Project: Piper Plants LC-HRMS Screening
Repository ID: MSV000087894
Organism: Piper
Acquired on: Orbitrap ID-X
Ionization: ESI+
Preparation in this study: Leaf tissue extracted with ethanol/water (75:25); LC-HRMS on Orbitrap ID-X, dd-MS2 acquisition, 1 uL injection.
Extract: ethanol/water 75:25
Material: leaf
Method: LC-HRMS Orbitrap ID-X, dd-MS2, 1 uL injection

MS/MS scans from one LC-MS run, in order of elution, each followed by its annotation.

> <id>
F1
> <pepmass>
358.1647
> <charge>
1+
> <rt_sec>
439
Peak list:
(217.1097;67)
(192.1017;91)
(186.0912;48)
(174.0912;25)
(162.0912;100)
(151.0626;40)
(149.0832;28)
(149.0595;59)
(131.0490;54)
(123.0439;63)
Composition C20H24NO5+; not identified further.
Annotated peaks: 123.0439 = C7H7O2+; 131.0490 = C9H7O+; 149.0595 = C9H9O2+; 149.0832 = C9H11NO+•; 151.0626 = C8H9NO2+•; 162.0912 = C10H12NO+; 174.0912 = C11H12NO+; 186.0912 = C12H12NO+; 192.1017 = C11H14NO2+; 217.1097 = C13H15NO2+•

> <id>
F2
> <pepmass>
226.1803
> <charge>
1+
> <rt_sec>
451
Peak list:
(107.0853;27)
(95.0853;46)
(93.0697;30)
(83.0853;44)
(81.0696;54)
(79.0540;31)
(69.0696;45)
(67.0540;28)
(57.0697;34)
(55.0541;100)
Composition C13H24NO2+; not identified further.
Annotated peaks: 55.0541 = C4H7+; 57.0697 = C4H9+; 67.0540 = C5H7+; 69.0696 = C5H9+; 79.0540 = C6H7+; 81.0696 = C6H9+; 83.0853 = C6H11+; 93.0697 = C7H9+; 95.0853 = C7H11+; 107.0853 = C8H11+

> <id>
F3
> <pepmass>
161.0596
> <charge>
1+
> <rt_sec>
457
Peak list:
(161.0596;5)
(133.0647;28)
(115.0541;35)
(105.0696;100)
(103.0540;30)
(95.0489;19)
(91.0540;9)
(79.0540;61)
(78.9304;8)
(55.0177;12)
Composition C10H9O2+; not identified further.
Annotated peaks: 55.0177 = C3H3O+; 79.0540 = C6H7+ (loss of C4H2O2); 91.0540 = C7H7+ (loss of C3H2O2); 95.0489 = C6H7O+ (loss of C4H2O); 103.0540 = C8H7+ (loss of C2H2O2); 105.0696 = C8H9+ (loss of C2O2); 115.0541 = C9H7+ (loss of CH2O2); 133.0647 = C9H9O+ (loss of CO); 161.0596 = C10H9O2+ precursor

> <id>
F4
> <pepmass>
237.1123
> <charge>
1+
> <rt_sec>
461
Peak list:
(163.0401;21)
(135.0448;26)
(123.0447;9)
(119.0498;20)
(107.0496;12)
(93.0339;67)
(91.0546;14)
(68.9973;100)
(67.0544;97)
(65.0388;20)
Ion C13H17O4+, likely [M+H]+ of C13H16O4; structure open.
Annotated peaks: 65.0388 = C5H5+; 67.0544 = C5H7+; 68.9973 = C3HO2+; 91.0546 = C7H7+; 93.0339 = C6H5O+; 107.0496 = C7H7O+; 119.0498 = C8H7O+; 123.0447 = C7H7O2+

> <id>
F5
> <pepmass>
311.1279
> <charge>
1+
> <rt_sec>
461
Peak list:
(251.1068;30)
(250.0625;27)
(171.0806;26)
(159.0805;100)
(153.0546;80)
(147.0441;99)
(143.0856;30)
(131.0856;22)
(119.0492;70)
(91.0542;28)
Composition C19H19O4+; not identified further.
Annotated peaks: 91.0542 = C7H7+; 119.0492 = C8H7O+; 131.0856 = C10H11+; 143.0856 = C11H11+; 147.0441 = C9H7O2+; 153.0546 = C8H9O3+; 159.0805 = C11H11O+; 171.0806 = C12H11O+; 250.0625 = C16H10O3+•; 251.1068 = C17H15O2+ (loss of C2H4O2)

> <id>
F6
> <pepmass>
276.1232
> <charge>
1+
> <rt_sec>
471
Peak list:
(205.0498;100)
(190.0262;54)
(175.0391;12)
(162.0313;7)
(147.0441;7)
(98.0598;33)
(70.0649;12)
Ion C15H18NO4+, likely [M+H]+ of C15H17NO4; structure open.
Possible structures for C15H17NO4 [M+H]+ (probability): COc1cc2c(cc1C=CC(=O)N1CCCC1)OCO2 0.49; COc1cc(C=CC(=O)N2CCCC2)cc2c1OCO2 0.05; something else 0.46
Annotated peaks: 70.0649 = C4H8N+; 98.0598 = C5H8NO+; 147.0441 = C9H7O2+; 175.0391 = C10H7O3+; 190.0262 = C10H6O4+•; 205.0498 = C11H9O4+ (loss of C4H9N)

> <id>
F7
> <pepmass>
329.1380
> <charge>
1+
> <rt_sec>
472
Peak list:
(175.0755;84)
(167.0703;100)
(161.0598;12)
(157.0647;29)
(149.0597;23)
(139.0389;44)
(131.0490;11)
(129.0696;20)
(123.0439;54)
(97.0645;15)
Tentative composition C19H21O5+.
Annotated peaks: 97.0645 = C6H9O+; 123.0439 = C7H7O2+; 129.0696 = C10H9+; 131.0490 = C9H7O+; 139.0389 = C7H7O3+; 149.0597 = C9H9O2+; 157.0647 = C11H9O+; 161.0598 = C10H9O2+; 167.0703 = C9H11O3+; 175.0755 = C11H11O2+

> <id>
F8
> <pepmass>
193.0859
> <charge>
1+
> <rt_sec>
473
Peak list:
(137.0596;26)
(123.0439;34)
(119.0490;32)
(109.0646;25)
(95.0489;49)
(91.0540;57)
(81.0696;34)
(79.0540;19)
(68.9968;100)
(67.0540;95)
Composition C11H13O3+; not identified further.
Annotated peaks: 67.0540 = C5H7+; 68.9968 = C3HO2+; 79.0540 = C6H7+; 81.0696 = C6H9+; 91.0540 = C7H7+; 95.0489 = C6H7O+ (loss of C5H6O2); 109.0646 = C7H9O+ (loss of C4H4O2); 119.0490 = C8H7O+ (loss of C3H6O2); 123.0439 = C7H7O2+ (loss of C4H6O); 137.0596 = C8H9O2+ (loss of C3H4O)

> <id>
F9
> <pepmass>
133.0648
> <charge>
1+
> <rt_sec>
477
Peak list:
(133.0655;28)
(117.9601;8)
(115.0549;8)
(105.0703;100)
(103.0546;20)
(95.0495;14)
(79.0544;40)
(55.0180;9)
Composition C9H9O+; not identified further.
Annotated peaks: 55.0180 = C3H3O+ (loss of C6H6); 79.0544 = C6H7+ (loss of C3H2O); 95.0495 = C6H7O+ (loss of C3H2); 103.0546 = C8H7+ (loss of CH2O); 105.0703 = C8H9+ (loss of CO); 115.0549 = C9H7+ (loss of H2O); 133.0655 = C9H9O+ precursor

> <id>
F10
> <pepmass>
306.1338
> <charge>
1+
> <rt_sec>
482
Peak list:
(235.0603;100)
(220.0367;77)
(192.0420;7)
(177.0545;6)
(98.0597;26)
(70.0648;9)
Composition C16H20NO5+; not identified further.
Annotated peaks: 70.0648 = C4H8N+; 98.0597 = C5H8NO+; 177.0545 = C10H9O3+; 220.0367 = C11H8O5+•; 235.0603 = C12H11O5+ (loss of C4H9N)

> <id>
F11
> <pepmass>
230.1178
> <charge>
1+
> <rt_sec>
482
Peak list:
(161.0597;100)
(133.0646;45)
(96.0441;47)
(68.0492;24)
Level 3: related to the [M+H]+ ion of Piperlotine A, COc1ccc(C=CC(=O)N2CCCC2)cc1, with -H2 (-2.0157 Da). Likely C14H15NO2, observed as [M+H]+. Probably two fewer hydrogens (one more ring or double bond); the site is not known. The link is tentative.
Annotated peaks: 68.0492 = C4H6N+; 96.0441 = C5H6NO+; 133.0646 = C9H9O+ (loss of C5H7NO); 161.0597 = C10H9O2+ (loss of C4H7N)

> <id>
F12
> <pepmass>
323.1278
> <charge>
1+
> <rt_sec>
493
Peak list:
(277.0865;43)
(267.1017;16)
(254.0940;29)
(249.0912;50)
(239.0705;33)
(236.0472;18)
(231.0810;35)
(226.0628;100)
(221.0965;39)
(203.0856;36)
Composition C20H19O4+; not identified further.
Annotated peaks: 203.0856 = C16H11+; 221.0965 = C16H13O+; 226.0628 = C14H10O3+•; 236.0472 = C15H8O3+•; 239.0705 = C15H11O3+ (loss of C5H8O); 249.0912 = C17H13O2+ (loss of C3H6O2); 254.0940 = C16H14O3+•; 267.1017 = C17H15O3+ (loss of C3H4O)

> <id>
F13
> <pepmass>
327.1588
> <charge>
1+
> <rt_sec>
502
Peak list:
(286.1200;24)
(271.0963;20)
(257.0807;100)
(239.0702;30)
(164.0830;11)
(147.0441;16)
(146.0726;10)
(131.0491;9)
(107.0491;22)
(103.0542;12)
Composition C20H23O4+; not identified further.
Annotated peaks: 103.0542 = C8H7+; 107.0491 = C7H7O+; 131.0491 = C9H7O+; 146.0726 = C10H10O+•; 147.0441 = C9H7O2+; 164.0830 = C10H12O2+•; 239.0702 = C15H11O3+ (loss of C5H12O); 257.0807 = C15H13O4+ (loss of C5H10); 271.0963 = C16H15O4+ (loss of C4H8); 286.1200 = C17H18O4+•

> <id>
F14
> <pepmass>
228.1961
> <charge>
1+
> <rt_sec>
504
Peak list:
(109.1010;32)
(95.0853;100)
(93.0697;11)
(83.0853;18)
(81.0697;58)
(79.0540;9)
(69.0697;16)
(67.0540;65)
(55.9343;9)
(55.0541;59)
Composition C13H26NO2+; not identified further.
Annotated peaks: 55.0541 = C4H7+; 67.0540 = C5H7+; 69.0697 = C5H9+; 79.0540 = C6H7+; 81.0697 = C6H9+; 83.0853 = C6H11+; 93.0697 = C7H9+; 95.0853 = C7H11+; 109.1010 = C8H13+

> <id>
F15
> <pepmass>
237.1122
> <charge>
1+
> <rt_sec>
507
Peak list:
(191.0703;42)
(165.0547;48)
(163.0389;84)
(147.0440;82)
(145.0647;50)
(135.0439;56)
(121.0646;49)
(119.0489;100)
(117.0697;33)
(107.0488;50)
Composition C13H17O4+; not identified further.
Annotated peaks: 107.0488 = C7H7O+; 117.0697 = C9H9+; 119.0489 = C8H7O+; 121.0646 = C8H9O+; 135.0439 = C8H7O2+; 145.0647 = C10H9O+ (loss of C3H8O3); 147.0440 = C9H7O2+ (loss of C4H10O2); 163.0389 = C9H7O3+ (loss of C4H10O); 165.0547 = C9H9O3+ (loss of C4H8O); 191.0703 = C11H11O3+ (loss of C2H6O)

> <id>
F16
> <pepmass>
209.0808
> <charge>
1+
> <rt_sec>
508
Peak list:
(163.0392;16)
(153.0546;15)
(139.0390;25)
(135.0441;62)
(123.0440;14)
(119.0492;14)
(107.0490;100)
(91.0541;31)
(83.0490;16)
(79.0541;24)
Composition C11H13O4+; not identified further.
Annotated peaks: 79.0541 = C6H7+; 83.0490 = C5H7O+; 91.0541 = C7H7+; 107.0490 = C7H7O+; 119.0492 = C8H7O+ (loss of C3H6O3); 123.0440 = C7H7O2+ (loss of C4H6O2); 135.0441 = C8H7O2+ (loss of C3H6O2); 139.0390 = C7H7O3+ (loss of C4H6O); 153.0546 = C8H9O3+ (loss of C3H4O); 163.0392 = C9H7O3+ (loss of C2H6O)

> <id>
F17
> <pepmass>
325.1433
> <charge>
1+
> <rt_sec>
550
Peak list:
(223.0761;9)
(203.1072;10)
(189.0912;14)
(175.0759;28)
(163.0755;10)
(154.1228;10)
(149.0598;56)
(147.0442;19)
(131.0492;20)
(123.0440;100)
Composition C20H21O4+; not identified further.
Annotated peaks: 123.0440 = C7H7O2+; 131.0492 = C9H7O+; 147.0442 = C9H7O2+; 149.0598 = C9H9O2+; 163.0755 = C10H11O2+; 175.0759 = C11H11O2+; 189.0912 = C12H13O2+; 203.1072 = C13H15O2+

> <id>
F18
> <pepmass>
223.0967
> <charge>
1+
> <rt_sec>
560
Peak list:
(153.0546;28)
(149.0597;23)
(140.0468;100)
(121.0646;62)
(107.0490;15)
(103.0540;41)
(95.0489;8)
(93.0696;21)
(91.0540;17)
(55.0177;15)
Composition C12H15O4+; not identified further. Likely class: Phenol esters.
Annotated peaks: 55.0177 = C3H3O+; 91.0540 = C7H7+; 93.0696 = C7H9+; 95.0489 = C6H7O+; 103.0540 = C8H7+; 107.0490 = C7H7O+; 121.0646 = C8H9O+; 140.0468 = C7H8O3+•; 149.0597 = C9H9O2+ (loss of C3H6O2); 153.0546 = C8H9O3+ (loss of C4H6O)

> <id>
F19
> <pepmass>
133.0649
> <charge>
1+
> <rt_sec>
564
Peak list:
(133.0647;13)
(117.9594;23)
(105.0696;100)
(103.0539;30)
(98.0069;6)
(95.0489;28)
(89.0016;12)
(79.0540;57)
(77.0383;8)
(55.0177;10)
Composition C9H9O+; not identified further.
Annotated peaks: 55.0177 = C3H3O+ (loss of C6H6); 77.0383 = C6H5+ (loss of C3H4O); 79.0540 = C6H7+ (loss of C3H2O); 95.0489 = C6H7O+ (loss of C3H2); 103.0539 = C8H7+ (loss of CH2O); 105.0696 = C8H9+ (loss of CO); 133.0647 = C9H9O+ precursor

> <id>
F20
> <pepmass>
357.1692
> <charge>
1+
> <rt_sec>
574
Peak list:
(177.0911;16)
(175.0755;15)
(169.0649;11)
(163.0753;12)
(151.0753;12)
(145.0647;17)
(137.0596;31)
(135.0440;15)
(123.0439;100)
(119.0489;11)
Composition C21H25O5+; not identified further.
Annotated peaks: 119.0489 = C8H7O+; 123.0439 = C7H7O2+; 135.0440 = C8H7O2+; 137.0596 = C8H9O2+; 145.0647 = C10H9O+; 151.0753 = C9H11O2+; 163.0753 = C10H11O2+; 169.0649 = C12H9O+; 175.0755 = C11H11O2+; 177.0911 = C11H13O2+
